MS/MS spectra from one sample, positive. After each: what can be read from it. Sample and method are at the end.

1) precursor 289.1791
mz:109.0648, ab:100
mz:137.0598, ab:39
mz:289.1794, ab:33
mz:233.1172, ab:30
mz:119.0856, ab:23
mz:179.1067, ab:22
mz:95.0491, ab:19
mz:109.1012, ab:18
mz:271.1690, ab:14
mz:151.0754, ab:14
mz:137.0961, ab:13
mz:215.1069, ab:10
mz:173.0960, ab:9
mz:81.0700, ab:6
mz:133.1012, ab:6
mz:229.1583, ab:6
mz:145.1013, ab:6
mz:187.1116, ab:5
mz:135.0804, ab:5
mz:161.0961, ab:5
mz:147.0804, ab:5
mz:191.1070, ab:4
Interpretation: Ion formula C18H25O3+; adduct and structure open. Eluted at 170 s.
Fragment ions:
  81.0700: C6H9+
  95.0491: C6H7O+ (C12H18O2 lost)
  109.0648: C7H9O+ (C11H16O2 lost)
  109.1012: C8H13+ (C10H12O3 lost)
  119.0856: C9H11+ (C9H14O3 lost)
  133.1012: C10H13+ (C8H12O3 lost)
  135.0804: C9H11O+ (C9H14O2 lost)
  137.0598: C8H9O2+ (C10H16O lost)
  137.0961: C9H13O+ (C9H12O2 lost)
  145.1013: C11H13+ (C7H12O3 lost)
  147.0804: C10H11O+ (C8H14O2 lost)
  151.0754: C9H11O2+ (C9H14O lost)
  161.0961: C11H13O+ (C7H12O2 lost)
  173.0960: C12H13O+ (C6H12O2 lost)
  179.1067: C11H15O2+ (C7H10O lost)
  187.1116: C13H15O+ (C5H10O2 lost)
  191.1070: C12H15O2+ (C6H10O lost)
  215.1069: C14H15O2+ (C4H10O lost)
  229.1583: C16H21O+ (C2H4O2 lost)
  233.1172: C14H17O3+ (C4H8 lost)
  271.1690: C18H23O2+ (H2O lost)
  289.1794: precursor

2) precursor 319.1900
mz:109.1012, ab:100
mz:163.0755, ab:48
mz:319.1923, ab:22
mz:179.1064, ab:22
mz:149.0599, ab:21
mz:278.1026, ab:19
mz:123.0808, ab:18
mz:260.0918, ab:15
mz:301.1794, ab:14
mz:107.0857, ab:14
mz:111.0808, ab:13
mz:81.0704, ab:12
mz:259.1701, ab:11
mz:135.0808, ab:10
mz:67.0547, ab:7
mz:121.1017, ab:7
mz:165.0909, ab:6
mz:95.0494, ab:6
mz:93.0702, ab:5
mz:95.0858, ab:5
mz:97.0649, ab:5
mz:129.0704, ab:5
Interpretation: Ion formula C19H27O4+; adduct and structure open. Eluted at 160 s.
Fragment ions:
  67.0547: C5H7+
  81.0704: C6H9+
  93.0702: C7H9+
  95.0494: C6H7O+
  95.0858: C7H11+
  97.0649: C6H9O+
  107.0857: C8H11+
  109.1012: C8H13+
  111.0808: C7H11O+
  121.1017: C9H13+ (C10H14O4 lost)
  123.0808: C8H11O+ (C11H16O3 lost)
  129.0704: C10H9+ (C9H18O4 lost)
  135.0808: C9H11O+ (C10H16O3 lost)
  149.0599: C9H9O2+ (C10H18O2 lost)
  163.0755: C10H11O2+ (C9H16O2 lost)
  165.0909: C10H13O2+ (C9H14O2 lost)
  179.1064: C11H15O2+ (C8H12O2 lost)
  259.1701: C17H23O2+ (C2H4O2 lost)
  301.1794: C19H25O3+ (H2O lost)
  319.1923: precursor

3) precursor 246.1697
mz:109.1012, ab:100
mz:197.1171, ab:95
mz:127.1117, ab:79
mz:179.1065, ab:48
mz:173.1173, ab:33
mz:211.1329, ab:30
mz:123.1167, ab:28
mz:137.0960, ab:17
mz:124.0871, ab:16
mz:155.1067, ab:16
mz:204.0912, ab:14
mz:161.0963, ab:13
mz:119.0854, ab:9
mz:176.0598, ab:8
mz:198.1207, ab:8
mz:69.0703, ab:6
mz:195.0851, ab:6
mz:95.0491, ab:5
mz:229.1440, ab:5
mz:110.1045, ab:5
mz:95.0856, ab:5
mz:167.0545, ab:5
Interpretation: Likely formula C12H20O4 ([M+NH4]+, ion C12H24NO4+). Likely class: Keto acids and derivatives. Eluted at 169 s.
Fragment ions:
  69.0703: C5H9+ (C7H15NO4 lost)
  95.0491: C6H7O+ (C6H17NO3 lost)
  95.0856: C7H11+ (C5H13NO4 lost)
  109.1012: C8H13+ (C4H11NO4 lost)
  119.0854: C9H11+ (C3H13NO4 lost)
  123.1167: C9H15+ (C3H9NO4 lost)
  127.1117: C8H15O+ (C4H9NO3 lost)
  137.0960: C9H13O+ (C3H11NO3 lost)
  155.1067: C9H15O2+ (C3H9NO2 lost)
  161.0963: C11H13O+ (CH11NO3 lost)
  173.1173: C9H17O3+ (C3H7NO lost)
  179.1065: C11H15O2+ (CH9NO2 lost)
  197.1171: C11H17O3+ (CH7NO lost)
  211.1329: C12H19O3+ (H2O + NH3 lost)
  229.1440: C12H21O4+ (NH3 lost)

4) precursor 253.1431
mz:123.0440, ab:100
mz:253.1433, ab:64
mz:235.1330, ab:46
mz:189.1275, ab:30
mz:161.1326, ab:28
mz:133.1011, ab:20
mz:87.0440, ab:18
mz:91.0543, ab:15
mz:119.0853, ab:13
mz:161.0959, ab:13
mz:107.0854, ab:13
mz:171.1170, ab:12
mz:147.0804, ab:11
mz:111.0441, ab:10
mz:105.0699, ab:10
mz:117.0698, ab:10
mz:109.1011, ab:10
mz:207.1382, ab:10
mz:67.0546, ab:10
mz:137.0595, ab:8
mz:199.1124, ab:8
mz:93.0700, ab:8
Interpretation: Likely formula C14H20O4 ([M+H]+, ion C14H21O4+). Eluted at 171 s.
Fragment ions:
  67.0546: C5H7+ (C9H14O4 lost)
  87.0440: C4H7O2+ (C10H14O2 lost)
  91.0543: C7H7+ (C7H14O4 lost)
  93.0700: C7H9+ (C7H12O4 lost)
  105.0699: C8H9+ (C6H12O4 lost)
  107.0854: C8H11+ (C6H10O4 lost)
  109.1011: C8H13+ (C6H8O4 lost)
  111.0441: C6H7O2+ (C8H14O2 lost)
  117.0698: C9H9+ (C5H12O4 lost)
  119.0853: C9H11+ (C5H10O4 lost)
  123.0440: C7H7O2+ (C7H14O2 lost)
  133.1011: C10H13+ (C4H8O4 lost)
  137.0595: C8H9O2+ (C6H12O2 lost)
  147.0804: C10H11O+ (C4H10O3 lost)
  161.0959: C11H13O+ (C3H8O3 lost)
  161.1326: C12H17+ (C2H4O4 lost)
  171.1170: C13H15+ (CH6O4 lost)
  189.1275: C13H17O+ (CH2O2 + H2O lost)
  199.1124: C14H15O+ (3 H2O lost)
  207.1382: C13H19O2+ (CH2O2 lost)
  235.1330: C14H19O3+ (H2O lost)
  253.1433: precursor

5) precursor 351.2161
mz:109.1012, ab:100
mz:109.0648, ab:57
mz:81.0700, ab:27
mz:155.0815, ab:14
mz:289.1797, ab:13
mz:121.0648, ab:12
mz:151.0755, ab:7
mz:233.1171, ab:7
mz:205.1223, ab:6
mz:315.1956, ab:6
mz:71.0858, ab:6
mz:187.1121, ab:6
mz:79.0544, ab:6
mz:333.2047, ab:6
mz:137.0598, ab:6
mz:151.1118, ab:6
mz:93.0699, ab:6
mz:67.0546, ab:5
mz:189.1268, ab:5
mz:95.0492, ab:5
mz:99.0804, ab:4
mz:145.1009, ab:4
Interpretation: Ion formula C20H31O5+; adduct and structure open. Eluted at 170 s.
Fragment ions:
  67.0546: C5H7+
  71.0858: C5H11+
  79.0544: C6H7+
  81.0700: C6H9+
  93.0699: C7H9+
  95.0492: C6H7O+
  99.0804: C6H11O+
  109.0648: C7H9O+
  109.1012: C8H13+
  121.0648: C8H9O+
  137.0598: C8H9O2+
  145.1009: C11H13+
  151.0755: C9H11O2+
  151.1118: C10H15O+
  187.1121: C13H15O+ (C7H16O4 lost)
  189.1268: C13H17O+ (C7H14O4 lost)
  205.1223: C13H17O2+ (C7H14O3 lost)
  233.1171: C14H17O3+ (C6H14O2 lost)
  289.1797: C18H25O3+ (C2H6O2 lost)
  315.1956: C20H27O3+ (2 H2O lost)
  333.2047: C20H29O4+ (H2O lost)

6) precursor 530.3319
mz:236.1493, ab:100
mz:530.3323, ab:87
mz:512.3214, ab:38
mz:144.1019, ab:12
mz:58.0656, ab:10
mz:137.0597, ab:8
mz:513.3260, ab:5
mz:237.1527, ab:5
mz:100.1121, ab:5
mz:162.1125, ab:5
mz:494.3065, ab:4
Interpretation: Best ion formula, uncertain: C27H48NO9+. Eluted at 174 s.
Fragment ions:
  58.0656: C3H8N+
  100.1121: C6H14N+
  137.0597: C8H9O2+
  144.1019: C7H14NO2+
  162.1125: C7H16NO3+
  236.1493: C10H22NO5+
  512.3214: C27H46NO8+ (H2O lost)
  530.3323: precursor

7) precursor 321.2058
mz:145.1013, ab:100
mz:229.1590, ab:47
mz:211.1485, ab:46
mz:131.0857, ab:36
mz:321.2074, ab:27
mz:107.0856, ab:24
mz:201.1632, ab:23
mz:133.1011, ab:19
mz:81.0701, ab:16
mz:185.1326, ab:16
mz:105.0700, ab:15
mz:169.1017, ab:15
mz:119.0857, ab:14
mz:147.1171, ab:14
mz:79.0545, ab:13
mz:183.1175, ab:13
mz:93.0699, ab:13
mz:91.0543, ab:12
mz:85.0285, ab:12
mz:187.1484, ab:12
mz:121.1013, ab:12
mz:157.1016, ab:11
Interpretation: Likely formula C19H28O4 ([M+H]+, ion C19H29O4+). Eluted at 154 s.
Fragment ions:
  79.0545: C6H7+
  81.0701: C6H9+
  85.0285: C4H5O2+
  91.0543: C7H7+
  93.0699: C7H9+
  105.0700: C8H9+
  107.0856: C8H11+
  119.0857: C9H11+
  121.1013: C9H13+
  131.0857: C10H11+ (C9H18O4 lost)
  133.1011: C10H13+ (C9H16O4 lost)
  145.1013: C11H13+ (C8H16O4 lost)
  147.1171: C11H15+ (C8H14O4 lost)
  157.1016: C12H13+ (C7H16O4 lost)
  169.1017: C13H13+ (C6H16O4 lost)
  185.1326: C14H17+ (C5H12O4 lost)
  187.1484: C14H19+ (C5H10O4 lost)
  201.1632: C15H21+ (C4H8O4 lost)
  211.1485: C16H19+ (C3H10O4 lost)
  229.1590: C16H21O+ (C3H8O3 lost)
  321.2074: precursor

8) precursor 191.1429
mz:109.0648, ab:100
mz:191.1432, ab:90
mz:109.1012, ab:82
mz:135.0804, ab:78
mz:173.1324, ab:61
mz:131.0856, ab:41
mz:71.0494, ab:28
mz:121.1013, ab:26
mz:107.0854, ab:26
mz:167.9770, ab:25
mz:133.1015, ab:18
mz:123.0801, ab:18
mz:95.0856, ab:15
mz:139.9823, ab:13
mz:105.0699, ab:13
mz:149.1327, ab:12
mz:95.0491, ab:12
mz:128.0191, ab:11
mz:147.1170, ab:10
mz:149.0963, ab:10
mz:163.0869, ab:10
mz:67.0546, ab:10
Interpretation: Ion formula C13H19O+; adduct and structure open. Eluted at 164 s.
Fragment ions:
  67.0546: C5H7+ (C8H12O lost)
  71.0494: C4H7O+ (C9H12 lost)
  95.0491: C6H7O+ (C7H12 lost)
  95.0856: C7H11+ (C6H8O lost)
  105.0699: C8H9+ (C5H10O lost)
  107.0854: C8H11+ (C5H8O lost)
  109.0648: C7H9O+ (C6H10 lost)
  109.1012: C8H13+ (C5H6O lost)
  121.1013: C9H13+ (C4H6O lost)
  123.0801: C8H11O+ (C5H8 lost)
  131.0856: C10H11+ (C3H8O lost)
  133.1015: C10H13+ (C3H6O lost)
  135.0804: C9H11O+ (C4H8 lost)
  147.1170: C11H15+ (C2H4O lost)
  149.0963: C10H13O+ (C3H6 lost)
  149.1327: C11H17+ (C2H2O lost)
  173.1324: C13H17+ (H2O lost)
  191.1432: precursor
Candidates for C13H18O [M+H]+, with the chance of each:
  4-(2,6,6-trimethylcyclohex-2-en-1-ylidene)but-3-en-2-one, CC(=O)C=C=C1C(C)=CCCC1(C)C, p=23%
  4-(6,6-dimethyl-2-bicyclo[3.1.1]hept-2-enyl)but-3-en-2-one, CC(=O)C=CC1=CCC2CC1C2(C)C, p=8%
  other, p=69%

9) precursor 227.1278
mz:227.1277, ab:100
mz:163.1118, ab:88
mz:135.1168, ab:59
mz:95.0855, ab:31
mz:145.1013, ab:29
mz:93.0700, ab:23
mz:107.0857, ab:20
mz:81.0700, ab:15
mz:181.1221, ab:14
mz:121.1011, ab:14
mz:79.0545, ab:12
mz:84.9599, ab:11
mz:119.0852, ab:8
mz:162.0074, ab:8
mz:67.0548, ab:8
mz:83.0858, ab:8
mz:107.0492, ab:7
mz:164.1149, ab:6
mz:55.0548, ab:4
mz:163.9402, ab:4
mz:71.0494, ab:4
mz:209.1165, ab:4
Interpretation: Likely formula C12H18O4 ([M+H]+, ion C12H19O4+). Eluted at 166 s.
Fragment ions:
  55.0548: C4H7+ (C8H12O4 lost)
  67.0548: C5H7+ (C7H12O4 lost)
  71.0494: C4H7O+ (C8H12O3 lost)
  79.0545: C6H7+ (C6H12O4 lost)
  81.0700: C6H9+ (C6H10O4 lost)
  83.0858: C6H11+ (C6H8O4 lost)
  93.0700: C7H9+ (C5H10O4 lost)
  95.0855: C7H11+ (C5H8O4 lost)
  107.0492: C7H7O+ (C5H12O3 lost)
  107.0857: C8H11+ (C4H8O4 lost)
  119.0852: C9H11+ (C3H8O4 lost)
  121.1011: C9H13+ (C3H6O4 lost)
  135.1168: C10H15+ (C2H4O4 lost)
  145.1013: C11H13+ (CH6O4 lost)
  163.1118: C11H15O+ (CH2O2 + H2O lost)
  181.1221: C11H17O2+ (CH2O2 lost)
  209.1165: C12H17O3+ (H2O lost)
  227.1277: precursor

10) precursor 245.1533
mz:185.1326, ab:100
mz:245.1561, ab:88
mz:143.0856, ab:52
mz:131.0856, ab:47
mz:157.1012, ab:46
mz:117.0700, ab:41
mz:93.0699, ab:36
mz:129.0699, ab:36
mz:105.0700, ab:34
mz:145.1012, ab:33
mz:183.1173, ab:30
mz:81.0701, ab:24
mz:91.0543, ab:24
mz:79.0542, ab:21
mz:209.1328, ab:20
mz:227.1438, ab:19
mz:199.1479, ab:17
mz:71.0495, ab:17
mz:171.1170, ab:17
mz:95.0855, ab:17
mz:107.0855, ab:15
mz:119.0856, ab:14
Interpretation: Unknown. Eluted at 171 s.

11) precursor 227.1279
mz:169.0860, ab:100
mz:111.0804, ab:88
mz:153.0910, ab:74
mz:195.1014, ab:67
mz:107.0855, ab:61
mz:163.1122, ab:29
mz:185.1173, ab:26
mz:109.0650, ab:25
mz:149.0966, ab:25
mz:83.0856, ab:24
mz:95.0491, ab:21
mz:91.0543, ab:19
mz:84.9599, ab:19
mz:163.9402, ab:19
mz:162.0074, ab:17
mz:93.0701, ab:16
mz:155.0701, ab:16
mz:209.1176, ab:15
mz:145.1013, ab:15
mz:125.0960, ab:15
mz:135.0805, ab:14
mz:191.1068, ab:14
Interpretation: Likely formula C12H18O4 ([M+H]+, ion C12H19O4+). Likely class: Keto acids and derivatives. Eluted at 145 s.
Fragment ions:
  83.0856: C6H11+ (C6H8O4 lost)
  91.0543: C7H7+ (C5H12O4 lost)
  93.0701: C7H9+ (C5H10O4 lost)
  95.0491: C6H7O+ (C6H12O3 lost)
  107.0855: C8H11+ (C4H8O4 lost)
  109.0650: C7H9O+ (C5H10O3 lost)
  111.0804: C7H11O+ (C5H8O3 lost)
  125.0960: C8H13O+ (C4H6O3 lost)
  135.0805: C9H11O+ (C3H8O3 lost)
  145.1013: C11H13+ (CH6O4 lost)
  149.0966: C10H13O+ (C2H6O3 lost)
  153.0910: C9H13O2+ (C3H6O2 lost)
  155.0701: C8H11O3+ (C4H8O lost)
  163.1122: C11H15O+ (CH2O2 + H2O lost)
  169.0860: C9H13O3+ (C3H6O lost)
  185.1173: C10H17O3+ (C2H2O lost)
  191.1068: C12H15O2+ (2 H2O lost)
  195.1014: C11H15O3+ (CH4O lost)
  209.1176: C12H17O3+ (H2O lost)

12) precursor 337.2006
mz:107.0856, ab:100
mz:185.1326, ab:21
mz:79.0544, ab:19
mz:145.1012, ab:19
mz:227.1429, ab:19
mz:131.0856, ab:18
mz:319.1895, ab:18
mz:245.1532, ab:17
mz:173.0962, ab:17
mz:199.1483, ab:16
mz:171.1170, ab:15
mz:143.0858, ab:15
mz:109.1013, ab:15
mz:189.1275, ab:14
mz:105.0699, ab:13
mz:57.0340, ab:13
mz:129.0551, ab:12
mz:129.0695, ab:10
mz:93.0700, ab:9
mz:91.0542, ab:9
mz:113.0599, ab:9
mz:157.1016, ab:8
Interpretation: Ion formula C19H29O5+; adduct and structure open. Eluted at 147 s.
Fragment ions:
  57.0340: C3H5O+
  79.0544: C6H7+
  91.0542: C7H7+
  93.0700: C7H9+
  105.0699: C8H9+
  107.0856: C8H11+
  109.1013: C8H13+
  113.0599: C6H9O2+
  129.0551: C6H9O3+
  129.0695: C10H9+
  131.0856: C10H11+
  143.0858: C11H11+ (C8H18O5 lost)
  145.1012: C11H13+ (C8H16O5 lost)
  157.1016: C12H13+ (C7H16O5 lost)
  171.1170: C13H15+ (C6H14O5 lost)
  173.0962: C12H13O+ (C7H16O4 lost)
  185.1326: C14H17+ (C5H12O5 lost)
  189.1275: C13H17O+ (C6H12O4 lost)
  199.1483: C15H19+ (C4H10O5 lost)
  227.1429: C16H19O+ (C3H10O4 lost)
  245.1532: C16H21O2+ (C3H8O3 lost)
  319.1895: C19H27O4+ (H2O lost)

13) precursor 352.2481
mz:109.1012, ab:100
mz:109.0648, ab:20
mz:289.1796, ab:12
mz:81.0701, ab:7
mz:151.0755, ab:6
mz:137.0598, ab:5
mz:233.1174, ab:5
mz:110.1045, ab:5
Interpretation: Likely formula C20H30O4 ([M+NH4]+, ion C20H34NO4+). Likely class: Prenol lipids. Eluted at 170 s.
Fragment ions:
  81.0701: C6H9+
  109.0648: C7H9O+
  109.1012: C8H13+
  137.0598: C8H9O2+
  151.0755: C9H11O2+
  289.1796: C18H25O3+ (C2H9NO lost)

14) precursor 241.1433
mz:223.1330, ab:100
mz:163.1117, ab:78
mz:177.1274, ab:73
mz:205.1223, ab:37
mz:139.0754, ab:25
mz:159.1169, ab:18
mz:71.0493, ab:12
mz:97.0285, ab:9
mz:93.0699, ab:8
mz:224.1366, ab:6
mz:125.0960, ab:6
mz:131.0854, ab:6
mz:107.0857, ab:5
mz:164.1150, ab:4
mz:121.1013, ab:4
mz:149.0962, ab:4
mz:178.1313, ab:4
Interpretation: Ion formula C13H21O4+; adduct and structure open. Eluted at 168 s.
Fragment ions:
  71.0493: C4H7O+ (C9H14O3 lost)
  93.0699: C7H9+ (C6H12O4 lost)
  97.0285: C5H5O2+ (C8H16O2 lost)
  107.0857: C8H11+ (C5H10O4 lost)
  121.1013: C9H13+ (C4H8O4 lost)
  125.0960: C8H13O+ (C5H8O3 lost)
  131.0854: C10H11+ (C3H10O4 lost)
  139.0754: C8H11O2+ (C5H10O2 lost)
  149.0962: C10H13O+ (C3H8O3 lost)
  159.1169: C12H15+ (CH6O4 lost)
  163.1117: C11H15O+ (C2H6O3 lost)
  177.1274: C12H17O+ (CH2O2 + H2O lost)
  205.1223: C13H17O2+ (2 H2O lost)
  223.1330: C13H19O3+ (H2O lost)

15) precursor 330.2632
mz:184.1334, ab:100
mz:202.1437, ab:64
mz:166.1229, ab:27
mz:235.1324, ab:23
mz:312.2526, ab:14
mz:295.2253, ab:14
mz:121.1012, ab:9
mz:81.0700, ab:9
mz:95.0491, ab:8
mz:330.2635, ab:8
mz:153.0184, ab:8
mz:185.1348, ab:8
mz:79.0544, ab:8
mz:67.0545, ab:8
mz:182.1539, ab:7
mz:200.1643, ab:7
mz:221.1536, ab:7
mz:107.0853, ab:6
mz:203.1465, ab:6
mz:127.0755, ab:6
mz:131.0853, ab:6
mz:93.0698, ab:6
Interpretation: Likely formula C18H35NO4 ([M+H]+, ion C18H36NO4+). Eluted at 174 s.
Fragment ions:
  67.0545: C5H7+
  79.0544: C6H7+
  81.0700: C6H9+
  93.0698: C7H9+
  95.0491: C6H7O+
  107.0853: C8H11+
  121.1012: C9H13+
  127.0755: C7H11O2+
  131.0853: C10H11+ (C8H25NO4 lost)
  166.1229: C10H16NO+ (C8H20O3 lost)
  182.1539: C11H20NO+ (C7H16O3 lost)
  184.1334: C10H18NO2+ (C8H18O2 lost)
  200.1643: C11H22NO2+ (C7H14O2 lost)
  202.1437: C10H20NO3+ (C8H16O lost)
  295.2253: C18H31O3+ (H2O + NH3 lost)
  312.2526: C18H34NO3+ (H2O lost)
  330.2635: precursor

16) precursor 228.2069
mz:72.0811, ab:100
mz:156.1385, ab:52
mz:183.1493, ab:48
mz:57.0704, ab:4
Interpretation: Ion formula C12H26N3O+; adduct and structure open. Eluted at 150 s.
Fragment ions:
  57.0704: C4H9+ (C8H17N3O lost)
  72.0811: C4H10N+ (C8H16N2O lost)
  156.1385: C9H18NO+ (C3H8N2 lost)
  183.1493: C10H19N2O+ (C2H7N lost)

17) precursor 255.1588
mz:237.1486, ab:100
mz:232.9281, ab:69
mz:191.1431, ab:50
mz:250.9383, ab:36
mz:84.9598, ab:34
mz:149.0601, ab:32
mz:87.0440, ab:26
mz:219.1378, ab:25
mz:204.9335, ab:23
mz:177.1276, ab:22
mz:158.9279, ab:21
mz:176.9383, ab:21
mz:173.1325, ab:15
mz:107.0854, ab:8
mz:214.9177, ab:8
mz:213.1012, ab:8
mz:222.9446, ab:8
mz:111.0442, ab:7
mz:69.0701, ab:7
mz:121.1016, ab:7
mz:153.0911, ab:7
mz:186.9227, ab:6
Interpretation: Ion formula C14H23O4+; adduct and structure open. Eluted at 155 s.
Fragment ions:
  69.0701: C5H9+ (C9H14O4 lost)
  87.0440: C4H7O2+ (C10H16O2 lost)
  107.0854: C8H11+ (C6H12O4 lost)
  111.0442: C6H7O2+ (C8H16O2 lost)
  121.1016: C9H13+ (C5H10O4 lost)
  153.0911: C9H13O2+ (C5H10O2 lost)
  173.1325: C13H17+ (CH6O4 lost)
  177.1276: C12H17O+ (C2H6O3 lost)
  191.1431: C13H19O+ (CH2O2 + H2O lost)
  219.1378: C14H19O2+ (2 H2O lost)
  237.1486: C14H21O3+ (H2O lost)
Candidates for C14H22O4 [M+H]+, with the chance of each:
  C=C1C(=O)OC(CCCCCCCC)C1C(=O)O, p=7%
  Acaciicolin A, CC1(C)CCC2(O)C(C)(O)C3(O)CC12CCC3=O, p=4%
  other, p=89%

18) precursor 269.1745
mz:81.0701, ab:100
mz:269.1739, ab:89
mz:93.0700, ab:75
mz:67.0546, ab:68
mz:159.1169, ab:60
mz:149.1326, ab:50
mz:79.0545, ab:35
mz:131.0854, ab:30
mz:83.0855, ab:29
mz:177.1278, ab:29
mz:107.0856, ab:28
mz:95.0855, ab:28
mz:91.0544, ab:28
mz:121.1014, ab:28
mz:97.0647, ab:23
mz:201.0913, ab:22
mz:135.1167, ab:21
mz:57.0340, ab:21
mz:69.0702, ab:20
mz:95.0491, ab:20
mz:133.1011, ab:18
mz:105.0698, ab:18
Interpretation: Ion formula C15H25O4+; adduct and structure open. Eluted at 161 s.
Fragment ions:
  57.0340: C3H5O+
  67.0546: C5H7+
  69.0702: C5H9+
  79.0545: C6H7+ (C9H18O4 lost)
  81.0701: C6H9+ (C9H16O4 lost)
  83.0855: C6H11+ (C9H14O4 lost)
  91.0544: C7H7+ (C8H18O4 lost)
  93.0700: C7H9+ (C8H16O4 lost)
  95.0491: C6H7O+ (C9H18O3 lost)
  95.0855: C7H11+ (C8H14O4 lost)
  97.0647: C6H9O+ (C9H16O3 lost)
  105.0698: C8H9+ (C7H16O4 lost)
  107.0856: C8H11+ (C7H14O4 lost)
  121.1014: C9H13+ (C6H12O4 lost)
  131.0854: C10H11+ (C5H14O4 lost)
  133.1011: C10H13+ (C5H12O4 lost)
  135.1167: C10H15+ (C5H10O4 lost)
  149.1326: C11H17+ (C4H8O4 lost)
  159.1169: C12H15+ (C3H10O4 lost)
  177.1278: C12H17O+ (C3H8O3 lost)
  269.1739: precursor

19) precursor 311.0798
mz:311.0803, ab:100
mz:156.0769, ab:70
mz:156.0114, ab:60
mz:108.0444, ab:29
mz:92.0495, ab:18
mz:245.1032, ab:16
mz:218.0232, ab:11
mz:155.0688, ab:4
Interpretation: Sulfadimethoxine, C12H14N4O4S, [M+H]+, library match (level 2). SMILES COc1cc(NS(=O)(=O)c2ccc(N)cc2)nc(OC)n1 Ambiguous: Sulfadoxine (COc1ncnc(NS(=O)(=O)c2ccc(N)cc2)c1OC) fits too. Compound class: Benzenoids / Benzene and substituted derivatives. Eluted at 157 s.
Fragment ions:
  92.0495: C6H6N+
  108.0444: C6H6NO+
  156.0114: C6H6NO2S+ (C6H9N3O2 lost)
  156.0769: C6H10N3O2+ (C6H5NO2S lost)
  218.0232: C6H8N3O4S+ (C6H7N lost)
  245.1032: C12H13N4O2+ (H2O2S lost)
  311.0803: precursor

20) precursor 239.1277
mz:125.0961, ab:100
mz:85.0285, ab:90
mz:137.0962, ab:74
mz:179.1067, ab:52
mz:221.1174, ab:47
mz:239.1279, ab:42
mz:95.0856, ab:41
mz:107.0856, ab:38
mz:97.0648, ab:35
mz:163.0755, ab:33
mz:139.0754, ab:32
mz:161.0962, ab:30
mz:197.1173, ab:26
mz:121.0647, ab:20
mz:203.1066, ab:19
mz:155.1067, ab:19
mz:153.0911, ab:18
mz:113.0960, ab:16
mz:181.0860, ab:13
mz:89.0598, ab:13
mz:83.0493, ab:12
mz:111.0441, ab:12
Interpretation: Ion formula C13H19O4+; adduct and structure open. Eluted at 157 s.
Fragment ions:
  83.0493: C5H7O+ (C8H12O3 lost)
  85.0285: C4H5O2+ (C9H14O2 lost)
  89.0598: C4H9O2+ (C9H10O2 lost)
  95.0856: C7H11+ (C6H8O4 lost)
  97.0648: C6H9O+ (C7H10O3 lost)
  107.0856: C8H11+ (C5H8O4 lost)
  111.0441: C6H7O2+ (C7H12O2 lost)
  113.0960: C7H13O+ (C6H6O3 lost)
  121.0647: C8H9O+ (C5H10O3 lost)
  125.0961: C8H13O+ (C5H6O3 lost)
  137.0962: C9H13O+ (C4H6O3 lost)
  139.0754: C8H11O2+ (C5H8O2 lost)
  153.0911: C9H13O2+ (C4H6O2 lost)
  155.1067: C9H15O2+ (C4H4O2 lost)
  161.0962: C11H13O+ (C2H6O3 lost)
  163.0755: C10H11O2+ (C3H8O2 lost)
  179.1067: C11H15O2+ (C2H4O2 lost)
  181.0860: C10H13O3+ (C3H6O lost)
  197.1173: C11H17O3+ (C2H2O lost)
  203.1066: C13H15O2+ (2 H2O lost)
  221.1174: C13H17O3+ (H2O lost)
  239.1279: precursor

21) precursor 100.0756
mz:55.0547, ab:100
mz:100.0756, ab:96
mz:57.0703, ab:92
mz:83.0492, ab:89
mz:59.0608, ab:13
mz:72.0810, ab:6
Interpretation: Ion formula C5H10NO+; adduct and structure open. Eluted at 151 s.
Fragment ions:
  55.0547: C4H7+ (CH3NO lost)
  57.0703: C4H9+ (HNCO lost)
  72.0810: C4H10N+ (CO lost)
  83.0492: C5H7O+ (NH3 lost)
  100.0756: precursor

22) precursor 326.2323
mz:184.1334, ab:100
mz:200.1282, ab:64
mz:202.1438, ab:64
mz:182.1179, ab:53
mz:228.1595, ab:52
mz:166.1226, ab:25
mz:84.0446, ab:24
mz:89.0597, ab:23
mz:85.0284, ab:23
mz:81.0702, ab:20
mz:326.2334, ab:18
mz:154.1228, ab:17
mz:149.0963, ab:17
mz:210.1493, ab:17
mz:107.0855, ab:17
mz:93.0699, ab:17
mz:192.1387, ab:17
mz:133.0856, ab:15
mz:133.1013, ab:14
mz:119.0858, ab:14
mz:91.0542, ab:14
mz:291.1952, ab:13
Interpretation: Ion formula C18H32NO4+; adduct and structure open. Eluted at 159 s.
Fragment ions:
  81.0702: C6H9+
  85.0284: C4H5O2+
  91.0542: C7H7+
  93.0699: C7H9+
  107.0855: C8H11+
  119.0858: C9H11+
  133.1013: C10H13+ (C8H19NO4 lost)
  149.0963: C10H13O+ (C8H19NO3 lost)
  154.1228: C9H16NO+ (C9H16O3 lost)
  166.1226: C10H16NO+ (C8H16O3 lost)
  182.1179: C10H16NO2+ (C8H16O2 lost)
  184.1334: C10H18NO2+ (C8H14O2 lost)
  192.1387: C12H18NO+ (C6H14O3 lost)
  200.1282: C10H18NO3+ (C8H14O lost)
  202.1438: C10H20NO3+ (C8H12O lost)
  210.1493: C12H20NO2+ (C6H12O2 lost)
  228.1595: C12H22NO3+ (C6H10O lost)
  291.1952: C18H27O3+ (H2O + NH3 lost)
  326.2334: precursor

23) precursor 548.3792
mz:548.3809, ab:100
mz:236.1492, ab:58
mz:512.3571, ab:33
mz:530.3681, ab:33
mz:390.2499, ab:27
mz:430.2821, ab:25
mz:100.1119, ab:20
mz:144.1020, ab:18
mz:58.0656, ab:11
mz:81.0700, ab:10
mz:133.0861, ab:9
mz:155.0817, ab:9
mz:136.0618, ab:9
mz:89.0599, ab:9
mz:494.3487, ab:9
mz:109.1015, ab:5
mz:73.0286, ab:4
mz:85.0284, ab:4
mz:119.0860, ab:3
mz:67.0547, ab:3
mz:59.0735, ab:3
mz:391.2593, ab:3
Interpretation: Likely formula C28H53NO9 ([M+H]+, ion C28H54NO9+). Eluted at 159 s.
Fragment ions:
  58.0656: C3H8N+
  67.0547: C5H7+
  73.0286: C3H5O2+
  81.0700: C6H9+
  85.0284: C4H5O2+
  89.0599: C4H9O2+
  100.1119: C6H14N+
  109.1015: C8H13+
  119.0860: C9H11+
  133.0861: C6H13O3+
  144.1020: C7H14NO2+
  236.1492: C10H22NO5+
  390.2499: C19H36NO7+ (C9H18O2 lost)
  430.2821: C22H40NO7+ (C6H14O2 lost)
  494.3487: C28H48NO6+ (3 H2O lost)
  512.3571: C28H50NO7+ (2 H2O lost)
  530.3681: C28H52NO8+ (H2O lost)
  548.3809: precursor

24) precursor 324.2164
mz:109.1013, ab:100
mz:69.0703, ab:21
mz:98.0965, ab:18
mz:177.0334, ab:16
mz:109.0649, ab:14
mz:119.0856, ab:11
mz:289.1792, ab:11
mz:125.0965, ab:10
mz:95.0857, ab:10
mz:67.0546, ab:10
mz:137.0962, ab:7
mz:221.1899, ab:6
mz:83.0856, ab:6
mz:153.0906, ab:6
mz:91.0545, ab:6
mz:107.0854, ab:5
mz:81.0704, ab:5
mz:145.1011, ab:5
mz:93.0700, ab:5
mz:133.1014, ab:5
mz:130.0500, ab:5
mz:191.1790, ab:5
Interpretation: Ion formula C18H30NO4+; adduct and structure open. Eluted at 172 s.
Fragment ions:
  67.0546: C5H7+
  69.0703: C5H9+
  81.0704: C6H9+
  83.0856: C6H11+
  91.0545: C7H7+
  93.0700: C7H9+
  95.0857: C7H11+
  107.0854: C8H11+
  109.0649: C7H9O+
  109.1013: C8H13+
  119.0856: C9H11+
  125.0965: C8H13O+ (C10H17NO3 lost)
  133.1014: C10H13+ (C8H17NO4 lost)
  137.0962: C9H13O+ (C9H17NO3 lost)
  145.1011: C11H13+ (C7H17NO4 lost)
  153.0906: C9H13O2+ (C9H17NO2 lost)
  191.1790: C14H23+ (C4H7NO4 lost)
  221.1899: C15H25O+ (C3H5NO3 lost)
  289.1792: C18H25O3+ (H2O + NH3 lost)

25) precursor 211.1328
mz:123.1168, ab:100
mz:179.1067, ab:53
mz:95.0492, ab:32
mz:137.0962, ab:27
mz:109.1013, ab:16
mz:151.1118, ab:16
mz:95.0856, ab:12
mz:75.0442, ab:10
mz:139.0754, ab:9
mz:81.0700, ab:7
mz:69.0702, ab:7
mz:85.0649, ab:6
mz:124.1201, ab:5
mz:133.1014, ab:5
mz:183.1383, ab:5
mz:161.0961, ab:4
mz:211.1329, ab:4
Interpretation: Ion formula C12H19O3+; adduct and structure open. Eluted at 168 s.
Fragment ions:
  69.0702: C5H9+ (C7H10O3 lost)
  75.0442: C3H7O2+ (C9H12O lost)
  81.0700: C6H9+ (C6H10O3 lost)
  85.0649: C5H9O+ (C7H10O2 lost)
  95.0492: C6H7O+ (C6H12O2 lost)
  95.0856: C7H11+ (C5H8O3 lost)
  109.1013: C8H13+ (C4H6O3 lost)
  123.1168: C9H15+ (C3H4O3 lost)
  133.1014: C10H13+ (C2H6O3 lost)
  137.0962: C9H13O+ (C3H6O2 lost)
  139.0754: C8H11O2+ (C4H8O lost)
  151.1118: C10H15O+ (C2H4O2 lost)
  161.0961: C11H13O+ (CH6O2 lost)
  179.1067: C11H15O2+ (CH4O lost)
  183.1383: C11H19O2+ (CO lost)
  211.1329: precursor

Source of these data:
Source given for the study: environmental samples
Mass spectrometer: Q Exactive
Preparation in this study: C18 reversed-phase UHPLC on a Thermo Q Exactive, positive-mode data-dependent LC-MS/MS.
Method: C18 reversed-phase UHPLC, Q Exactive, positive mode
Project: EMP 500 Metabolomics
Keywords: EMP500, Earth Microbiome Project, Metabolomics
